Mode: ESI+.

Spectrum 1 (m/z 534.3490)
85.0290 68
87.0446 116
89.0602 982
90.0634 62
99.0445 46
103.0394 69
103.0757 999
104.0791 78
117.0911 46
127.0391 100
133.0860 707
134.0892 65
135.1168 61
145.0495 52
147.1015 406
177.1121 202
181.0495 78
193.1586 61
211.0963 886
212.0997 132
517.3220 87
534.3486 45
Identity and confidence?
Likely formula C23H48O12 ([M+NH4]+, ion C23H52NO12+). Class: Organooxygen compounds. Retention time: 2.7 min.
Fragment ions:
85.0290 = C4H5O2+
87.0446 = C4H7O2+
89.0602 = C4H9O2+
99.0445 = C5H7O2+
103.0394 = C4H7O3+
103.0757 = C5H11O2+
117.0911 = C6H13O2+
127.0391 = C6H7O3+
135.1168 = C10H15+
145.0495 = C6H9O4+
147.1015 = C7H15O3+
181.0495 = C9H9O4+
193.1586 = C13H21O+
211.0963 = C11H15O4+
517.3220 = C23H49O12+ (loss of NH3)
534.3486 = C23H52NO12+ (precursor)
Chance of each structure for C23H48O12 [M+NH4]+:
COCCOCCOCCOCCOCCOCCOCCOCCOCCOCCOCCO 47%
none of these 53%

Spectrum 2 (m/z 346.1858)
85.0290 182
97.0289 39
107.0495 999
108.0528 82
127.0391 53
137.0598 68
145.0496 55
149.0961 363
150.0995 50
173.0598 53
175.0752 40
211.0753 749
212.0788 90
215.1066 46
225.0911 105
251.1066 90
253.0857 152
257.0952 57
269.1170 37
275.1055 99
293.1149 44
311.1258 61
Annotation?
Likely formula C16H24O7 ([M+NH4]+, ion C16H28NO7+). Retention time: 2.2 min.
Fragment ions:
85.0290 = C4H5O2+
107.0495 = C7H7O+
127.0391 = C6H7O3+
137.0598 = C8H9O2+
145.0496 = C6H9O4+
149.0961 = C10H13O+
173.0598 = C11H9O2+
215.1066 = C14H15O2+
Chance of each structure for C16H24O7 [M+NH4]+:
Rhododendrin, CC(CCc1ccc(O)cc1)OC1OC(CO)C(O)C(O)C1O 46%
CC(O)CCc1ccc(OC2OC(CO)C(O)C(O)C2O)cc1 17%
none of these 37%

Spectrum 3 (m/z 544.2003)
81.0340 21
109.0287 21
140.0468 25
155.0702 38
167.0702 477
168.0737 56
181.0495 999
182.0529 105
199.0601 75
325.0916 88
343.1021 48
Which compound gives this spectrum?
Likely formula C24H30O13 ([M+NH4]+, ion C24H34NO13+). Class: Tannins. Retention time: 2.4 min.
Fragment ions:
167.0702 = C9H11O3+
181.0495 = C9H9O4+
199.0601 = C9H11O5+
325.0916 = C15H17O8+
343.1021 = C15H19O9+
Chance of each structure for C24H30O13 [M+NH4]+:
COc1cc(C(=O)OCC2OC(Oc3c(OC)cc(CO)cc3OC)C(O)C(O)C2O)cc(OC)c1O (in silico) 18%
COc1cc(COC2OC(COC(=O)c3cc(OC)c(O)c(OC)c3)C(O)C(O)C2O)cc(OC)c1O (in silico) 3%
none of these 79%

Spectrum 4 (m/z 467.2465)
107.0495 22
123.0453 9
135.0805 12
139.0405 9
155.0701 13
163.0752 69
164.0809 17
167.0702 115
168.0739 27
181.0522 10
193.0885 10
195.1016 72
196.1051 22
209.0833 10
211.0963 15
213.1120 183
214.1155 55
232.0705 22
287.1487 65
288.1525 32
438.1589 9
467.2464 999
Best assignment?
Likely formula C19H40O11 ([M+Na]+, ion C19H40NaO11+). This ion alone may not settle the call. Retention time: 2.1 min.
Fragment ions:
107.0495 = C7H7O+
135.0805 = C9H11O+
155.0701 = C8H11O3+
163.0752 = C10H11O2+
167.0702 = C9H11O3+
195.1016 = C11H15O3+
211.0963 = C11H15O4+
213.1120 = C11H17O4+
467.2464 = C19H40NaO11+ (precursor)

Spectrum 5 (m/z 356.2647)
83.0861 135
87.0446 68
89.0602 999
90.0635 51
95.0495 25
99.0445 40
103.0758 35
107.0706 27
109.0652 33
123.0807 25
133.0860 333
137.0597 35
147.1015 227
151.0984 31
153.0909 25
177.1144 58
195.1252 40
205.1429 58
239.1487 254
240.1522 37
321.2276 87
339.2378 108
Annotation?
Likely formula C16H34O7 ([M+NH4]+, ion C16H38NO7+). Class: Organooxygen compounds. Retention time: 2.8 min.
Fragment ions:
83.0861 = C6H11+
87.0446 = C4H7O2+
89.0602 = C4H9O2+
99.0445 = C5H7O2+
147.1015 = C7H15O3+
239.1487 = C10H23O6+
321.2276 = C16H33O6+ (loss of H2O + NH3)
339.2378 = C16H35O7+ (loss of NH3)

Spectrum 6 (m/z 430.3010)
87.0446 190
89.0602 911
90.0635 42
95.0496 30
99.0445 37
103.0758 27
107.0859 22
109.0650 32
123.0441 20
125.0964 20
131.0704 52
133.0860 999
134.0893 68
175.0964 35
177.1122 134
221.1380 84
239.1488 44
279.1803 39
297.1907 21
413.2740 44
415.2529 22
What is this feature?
Likely formula C19H40O9 ([M+NH4]+, ion C19H44NO9+). Class: Organooxygen compounds. Retention time: 2.7 min.
Fragment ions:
87.0446 = C4H7O2+
89.0602 = C4H9O2+
131.0704 = C6H11O3+
221.1380 = C10H21O5+
239.1488 = C10H23O6+
413.2740 = C19H41O9+ (loss of NH3)
Chance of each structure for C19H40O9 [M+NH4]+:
CC(CO)OCC(C)OCC(C)OCCOCCOCCOCCOCCO (in silico) 15%
CCCOCCOCCOCCOCCOCCOCCOCCOCCO 7%
CC(C)OCCOCCOCCOCCOCCOCCOCCOCCO 4%
CC(O)COC(C)COC(C)COCCOCCOCCOCCOCCO (in silico) 3%
none of these 71%

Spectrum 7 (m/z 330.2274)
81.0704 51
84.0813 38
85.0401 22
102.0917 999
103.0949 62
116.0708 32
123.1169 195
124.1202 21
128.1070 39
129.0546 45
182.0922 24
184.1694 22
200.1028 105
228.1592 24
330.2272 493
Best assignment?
Likely formula C17H31NO5 ([M+H]+, ion C17H32NO5+). Class: Fatty Acyls. Retention time: 2.2 min.
Fragment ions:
81.0704 = C6H9+
102.0917 = C5H12NO+
123.1169 = C9H15+
129.0546 = C6H9O3+
330.2272 = C17H32NO5+ (precursor)
Chance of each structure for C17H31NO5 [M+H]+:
CCOC(=O)CCC(=O)OC1CC(C)(C)N(CCO)C(C)(C)C1 (in silico) 20%
CCOC(=O)CCC(=O)OC(C)N1C(C)(C)CC(O)CC1(C)C 3%
none of these 77%

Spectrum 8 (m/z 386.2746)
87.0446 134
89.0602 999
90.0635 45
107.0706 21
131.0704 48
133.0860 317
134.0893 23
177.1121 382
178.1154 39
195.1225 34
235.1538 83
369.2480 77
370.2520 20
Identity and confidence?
Likely formula C17H36O8 ([M+NH4]+, ion C17H40NO8+). Class: Organooxygen compounds. Retention time: 2.6 min.
Fragment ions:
87.0446 = C4H7O2+
89.0602 = C4H9O2+
131.0704 = C6H11O3+
369.2480 = C17H37O8+ (loss of NH3)
Chance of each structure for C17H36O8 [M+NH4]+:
CC(O)COC(C)COC(C)COCCOCCOCCOCCO (in silico) 7%
CC(CO)OCC(C)OCC(C)OCCOCCOCCOCCO (in silico) 6%
none of these 87%

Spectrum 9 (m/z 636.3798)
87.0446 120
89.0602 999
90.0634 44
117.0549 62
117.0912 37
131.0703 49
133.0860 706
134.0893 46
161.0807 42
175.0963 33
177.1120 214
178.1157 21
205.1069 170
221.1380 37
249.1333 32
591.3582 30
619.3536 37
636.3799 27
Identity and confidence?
Likely formula C27H54O15 ([M+NH4]+, ion C27H58NO15+). Class: Carboxylic acids and derivatives. Retention time: 2.8 min.
Fragment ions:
87.0446 = C4H7O2+
89.0602 = C4H9O2+
117.0549 = C5H9O3+
131.0703 = C6H11O3+
161.0807 = C7H13O4+
205.1069 = C9H17O5+
636.3799 = C27H58NO15+ (precursor)
Chance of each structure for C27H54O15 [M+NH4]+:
O=C(O)CCOCCOCCOCCOCCOCCOCCOCCOCCOCCOCCOCCOCCO 18%
COC(=O)COCCOCCOCCOCCOCCOCCOCCOCCOCCOCCOCCOCCO 13%
O=COCCOCCOCCOCCOCCOCCOCCOCCOCCOCCOCCOCCOCCO (in silico) 5%
none of these 64%

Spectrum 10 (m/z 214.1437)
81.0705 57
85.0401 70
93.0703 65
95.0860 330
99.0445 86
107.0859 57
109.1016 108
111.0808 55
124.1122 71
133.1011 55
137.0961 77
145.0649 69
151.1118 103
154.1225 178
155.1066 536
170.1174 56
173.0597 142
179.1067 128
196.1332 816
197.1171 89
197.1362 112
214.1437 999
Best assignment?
Ion formula C11H20NO3+; adduct and structure open. Retention time: 2.2 min.
Fragment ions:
81.0705 = C6H9+
93.0703 = C7H9+
95.0860 = C7H11+
99.0445 = C5H7O2+
107.0859 = C8H11+
109.1016 = C8H13+
111.0808 = C7H11O+
124.1122 = C8H14N+ (loss of C3H6O3)
137.0961 = C9H13O+ (loss of C2H7NO2)
151.1118 = C10H15O+ (loss of CH5NO2)
154.1225 = C9H16NO+ (loss of C2H4O2)
155.1066 = C9H15O2+ (loss of C2H5NO)
170.1174 = C9H16NO2+ (loss of C2H4O)
179.1067 = C11H15O2+ (loss of H2O + NH3)
196.1332 = C11H18NO2+ (loss of H2O)
197.1171 = C11H17O3+ (loss of NH3)
214.1437 = C11H20NO3+ (precursor)

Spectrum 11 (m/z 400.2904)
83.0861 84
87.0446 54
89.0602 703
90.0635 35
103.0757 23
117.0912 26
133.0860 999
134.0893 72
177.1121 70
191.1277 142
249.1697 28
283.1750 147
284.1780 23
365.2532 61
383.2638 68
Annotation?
Likely formula C18H38O8 ([M+NH4]+, ion C18H42NO8+). Class: Organooxygen compounds. Retention time: 2.8 min.
Fragment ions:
83.0861 = C6H11+
87.0446 = C4H7O2+
89.0602 = C4H9O2+
191.1277 = C9H19O4+
283.1750 = C12H27O7+
365.2532 = C18H37O7+ (loss of H2O + NH3)
383.2638 = C18H39O8+ (loss of NH3)
Chance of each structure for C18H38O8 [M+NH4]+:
CC(O)COC(C)COC(C)COC(C)COCCOCCOCCO (in silico) 7%
CC(CO)OCC(C)OCC(C)OCC(C)OCCOCCOCCO (in silico) 6%
none of these 87%

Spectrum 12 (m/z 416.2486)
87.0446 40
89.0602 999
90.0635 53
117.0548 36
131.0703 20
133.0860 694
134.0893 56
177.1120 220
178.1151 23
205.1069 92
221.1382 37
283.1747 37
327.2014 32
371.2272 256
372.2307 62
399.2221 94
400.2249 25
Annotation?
Likely formula C17H34O10 ([M+NH4]+, ion C17H38NO10+). Retention time: 2.3 min.
Fragment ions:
87.0446 = C4H7O2+
89.0602 = C4H9O2+
205.1069 = C9H17O5+
371.2272 = C16H35O9+ (loss of CH3NO)
399.2221 = C17H35O10+ (loss of NH3)
Chance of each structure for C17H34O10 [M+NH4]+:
O=COCCOCCOCCOCCOCCOCCOCCOCCO (in silico) 20%
none of these 80%

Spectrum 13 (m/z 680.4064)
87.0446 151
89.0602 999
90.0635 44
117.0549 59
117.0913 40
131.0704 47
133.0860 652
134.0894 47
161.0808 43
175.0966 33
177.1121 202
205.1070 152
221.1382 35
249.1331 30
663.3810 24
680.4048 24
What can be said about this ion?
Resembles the [M+NH4]+ spectrum of HO-PEG14-OH (OCCOCCOCCOCCOCCOCCOCCOCCOCCOCCOCCOCCOCCOCCO, m/z 652.4114); the precursor differs by +CO. Likely C29H58O16, observed as [M+NH4]+. Treat the relationship as a lead only. Retention time: 2.8 min.
Fragment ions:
87.0446 = C4H7O2+
89.0602 = C4H9O2+
117.0549 = C5H9O3+
117.0913 = C6H13O2+
131.0704 = C6H11O3+
161.0808 = C7H13O4+
175.0966 = C8H15O4+
205.1070 = C9H17O5+
221.1382 = C10H21O5+
249.1331 = C11H21O6+
663.3810 = C29H59O16+ (loss of NH3)
680.4048 = C29H62NO16+ (precursor)

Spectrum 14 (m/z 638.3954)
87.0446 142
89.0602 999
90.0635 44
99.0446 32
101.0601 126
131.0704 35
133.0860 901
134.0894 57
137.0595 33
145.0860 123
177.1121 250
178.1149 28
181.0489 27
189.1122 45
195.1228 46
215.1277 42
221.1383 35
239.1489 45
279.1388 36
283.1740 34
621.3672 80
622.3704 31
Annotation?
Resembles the [M+NH4]+ spectrum of HO-PEG13-OH (OCCOCCOCCOCCOCCOCCOCCOCCOCCOCCOCCOCCOCCO, m/z 608.3852); the precursor differs by +CH2O. So [M+NH4]+ of C27H56O15. The scaffold is a hypothesis. Retention time: 2.4 min.
Fragment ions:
87.0446 = C4H7O2+
89.0602 = C4H9O2+
221.1383 = C10H21O5+

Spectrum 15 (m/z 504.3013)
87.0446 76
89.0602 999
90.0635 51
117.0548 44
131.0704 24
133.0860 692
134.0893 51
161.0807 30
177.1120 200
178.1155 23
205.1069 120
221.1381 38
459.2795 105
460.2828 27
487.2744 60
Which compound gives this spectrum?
Likely formula C21H42O12 ([M+NH4]+, ion C21H46NO12+). Class: Carboxylic acids and derivatives. Retention time: 2.6 min.
Fragment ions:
87.0446 = C4H7O2+
89.0602 = C4H9O2+
117.0548 = C5H9O3+
205.1069 = C9H17O5+
459.2795 = C20H43O11+ (loss of CH3NO)
487.2744 = C21H43O12+ (loss of NH3)
Chance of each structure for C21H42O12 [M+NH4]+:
O=C(O)CCOCCOCCOCCOCCOCCOCCOCCOCCOCCO 15%
COC(=O)COCCOCCOCCOCCOCCOCCOCCOCCOCCO 7%
none of these 78%

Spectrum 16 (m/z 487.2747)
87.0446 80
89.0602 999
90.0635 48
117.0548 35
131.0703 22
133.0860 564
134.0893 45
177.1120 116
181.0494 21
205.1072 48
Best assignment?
Ion formula C21H43O12+; adduct and structure open. Class: Carboxylic acids and derivatives. Retention time: 2.6 min.
Fragment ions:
87.0446 = C4H7O2+
89.0602 = C4H9O2+
205.1072 = C9H17O5+

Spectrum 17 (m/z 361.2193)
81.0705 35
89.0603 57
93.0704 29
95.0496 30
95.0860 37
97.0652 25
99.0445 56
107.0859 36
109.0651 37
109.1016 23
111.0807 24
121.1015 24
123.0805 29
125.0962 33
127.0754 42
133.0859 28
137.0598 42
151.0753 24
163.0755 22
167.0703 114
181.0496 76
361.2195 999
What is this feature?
Likely formula C16H34O7 ([M+Na]+, ion C16H34NaO7+). Class: Organooxygen compounds. This ion alone may not settle the call. Retention time: 2.8 min.
Fragment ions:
81.0705 = C6H9+
89.0603 = C4H9O2+
93.0704 = C7H9+
95.0496 = C6H7O+
95.0860 = C7H11+
97.0652 = C6H9O+
99.0445 = C5H7O2+
107.0859 = C8H11+
109.0651 = C7H9O+
109.1016 = C8H13+
111.0807 = C7H11O+
121.1015 = C9H13+
123.0805 = C8H11O+
125.0962 = C8H13O+
127.0754 = C7H11O2+
137.0598 = C8H9O2+
151.0753 = C9H11O2+
163.0755 = C10H11O2+
167.0703 = C9H11O3+
361.2195 = C16H34NaO7+ (precursor)

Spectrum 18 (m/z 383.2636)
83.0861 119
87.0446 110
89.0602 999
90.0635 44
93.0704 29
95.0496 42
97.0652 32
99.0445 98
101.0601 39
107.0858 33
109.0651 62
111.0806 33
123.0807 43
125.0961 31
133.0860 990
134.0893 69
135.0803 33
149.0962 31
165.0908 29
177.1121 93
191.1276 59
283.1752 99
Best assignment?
Likely formula C18H38O8 ([M+H]+, ion C18H39O8+). Class: Organooxygen compounds. Retention time: 2.9 min.
Fragment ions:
83.0861 = C6H11+
87.0446 = C4H7O2+
89.0602 = C4H9O2+
95.0496 = C6H7O+
99.0445 = C5H7O2+
109.0651 = C7H9O+
123.0807 = C8H11O+
191.1276 = C9H19O4+
283.1752 = C12H27O7+

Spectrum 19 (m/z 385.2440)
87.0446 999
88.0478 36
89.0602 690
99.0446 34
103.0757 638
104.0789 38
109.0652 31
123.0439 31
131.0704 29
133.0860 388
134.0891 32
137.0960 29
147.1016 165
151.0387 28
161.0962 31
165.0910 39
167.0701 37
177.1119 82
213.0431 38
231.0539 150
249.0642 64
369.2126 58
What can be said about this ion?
Likely formula C17H36O9 ([M+H]+, ion C17H37O9+). Class: Organooxygen compounds. Retention time: 2.3 min.
Fragment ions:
87.0446 = C4H7O2+
89.0602 = C4H9O2+
103.0757 = C5H11O2+
147.1016 = C7H15O3+
369.2126 = C16H33O9+ (loss of CH4)
Chance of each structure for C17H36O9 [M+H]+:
COCCOCCOCCOCCOCCOCCOCCOCCO 49%
none of these 51%

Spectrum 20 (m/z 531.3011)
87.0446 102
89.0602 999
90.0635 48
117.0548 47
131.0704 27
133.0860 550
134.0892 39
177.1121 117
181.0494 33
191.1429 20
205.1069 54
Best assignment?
Ion formula C23H47O13+; adduct and structure open. Retention time: 2.6 min.
Fragment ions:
87.0446 = C4H7O2+
89.0602 = C4H9O2+
117.0548 = C5H9O3+
205.1069 = C9H17O5+

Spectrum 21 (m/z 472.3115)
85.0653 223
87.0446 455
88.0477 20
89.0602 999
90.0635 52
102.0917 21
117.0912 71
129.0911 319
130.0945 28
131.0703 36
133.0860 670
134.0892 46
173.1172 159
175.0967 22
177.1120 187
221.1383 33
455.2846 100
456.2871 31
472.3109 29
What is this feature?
Likely formula C21H42O10 ([M+NH4]+, ion C21H46NO10+). Class: Organooxygen compounds. Retention time: 2.9 min.
Fragment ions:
85.0653 = C5H9O+
87.0446 = C4H7O2+
89.0602 = C4H9O2+
117.0912 = C6H13O2+
129.0911 = C7H13O2+
173.1172 = C9H17O3+
455.2846 = C21H43O10+ (loss of NH3)
472.3109 = C21H46NO10+ (precursor)
Chance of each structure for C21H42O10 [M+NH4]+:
C=CCOCCOCCOCCOCCOCCOCCOCCOCCOCCO 46%
none of these 54%

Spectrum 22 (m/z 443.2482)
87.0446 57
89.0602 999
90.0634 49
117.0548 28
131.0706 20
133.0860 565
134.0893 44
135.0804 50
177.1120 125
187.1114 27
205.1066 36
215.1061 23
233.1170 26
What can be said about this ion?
Likely formula C19H38O11 ([M+H]+, ion C19H39O11+). Class: Carboxylic acids and derivatives. Retention time: 2.5 min.
Fragment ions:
87.0446 = C4H7O2+
89.0602 = C4H9O2+
135.0804 = C9H11O+
Chance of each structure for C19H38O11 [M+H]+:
O=C(O)CCOCCOCCOCCOCCOCCOCCOCCOCCO 17%
O=COCCOCCOCCOCCOCCOCCOCCOCCOCCO (in silico) 14%
COC(=O)COCCOCCOCCOCCOCCOCCOCCOCCO 3%
none of these 66%

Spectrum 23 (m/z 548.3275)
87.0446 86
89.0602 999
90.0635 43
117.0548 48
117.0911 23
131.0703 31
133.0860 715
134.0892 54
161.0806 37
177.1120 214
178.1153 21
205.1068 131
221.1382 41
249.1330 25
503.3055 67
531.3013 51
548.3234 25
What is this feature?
Likely formula C23H46O13 ([M+NH4]+, ion C23H50NO13+). Class: Carboxylic acids and derivatives. Retention time: 2.6 min.
Fragment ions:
87.0446 = C4H7O2+
89.0602 = C4H9O2+
117.0548 = C5H9O3+
205.1068 = C9H17O5+
221.1382 = C10H21O5+
503.3055 = C22H47O12+ (loss of CH3NO)
531.3013 = C23H47O13+ (loss of NH3)
548.3234 = C23H50NO13+ (precursor)
Chance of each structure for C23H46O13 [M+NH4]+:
O=C(O)CCOCCOCCOCCOCCOCCOCCOCCOCCOCCOCCO 20%
COC(=O)COCCOCCOCCOCCOCCOCCOCCOCCOCCOCCO 12%
O=COCCOCCOCCOCCOCCOCCOCCOCCOCCOCCOCCO (in silico) 11%
none of these 57%

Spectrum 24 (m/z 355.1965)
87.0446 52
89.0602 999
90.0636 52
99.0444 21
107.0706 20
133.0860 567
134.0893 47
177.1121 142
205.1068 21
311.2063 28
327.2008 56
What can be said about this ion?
Ion formula C15H31O9+; adduct and structure open. This ion alone may not settle the call. Retention time: 2.2 min.
Fragment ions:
87.0446 = C4H7O2+
89.0602 = C4H9O2+
327.2008 = C14H31O8+ (loss of CO)

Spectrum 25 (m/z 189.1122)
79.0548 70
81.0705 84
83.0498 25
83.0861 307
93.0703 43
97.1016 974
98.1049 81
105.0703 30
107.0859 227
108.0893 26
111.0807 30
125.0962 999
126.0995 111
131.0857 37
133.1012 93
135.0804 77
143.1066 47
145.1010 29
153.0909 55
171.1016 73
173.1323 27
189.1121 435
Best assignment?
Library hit: Azelaic acid; C9H16O4; [M+H]+; O=C(O)CCCCCCCC(=O)O. Class: Fatty Acyls. Retention time: 2.8 min.
Fragment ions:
79.0548 = C6H7+
81.0705 = C6H9+
83.0498 = C5H7O+
83.0861 = C6H11+
93.0703 = C7H9+ (loss of C2H8O4)
97.1016 = C7H13+ (loss of C2H4O4)
107.0859 = C8H11+ (loss of CH6O4)
111.0807 = C7H11O+ (loss of C2H6O3)
125.0962 = C8H13O+ (loss of CH2O2 + H2O)
135.0804 = C9H11O+ (loss of 3 H2O)
143.1066 = C8H15O2+ (loss of CH2O2)
153.0909 = C9H13O2+ (loss of 2 H2O)
171.1016 = C9H15O3+ (loss of H2O)
189.1121 = C9H17O4+ (precursor)

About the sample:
Source given for the study: environmental samples
Mass spectrometer: Q-Exactive
Preparation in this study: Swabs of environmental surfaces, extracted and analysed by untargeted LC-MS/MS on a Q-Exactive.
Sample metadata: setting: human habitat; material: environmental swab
Title: MS Human Habitat Group 2
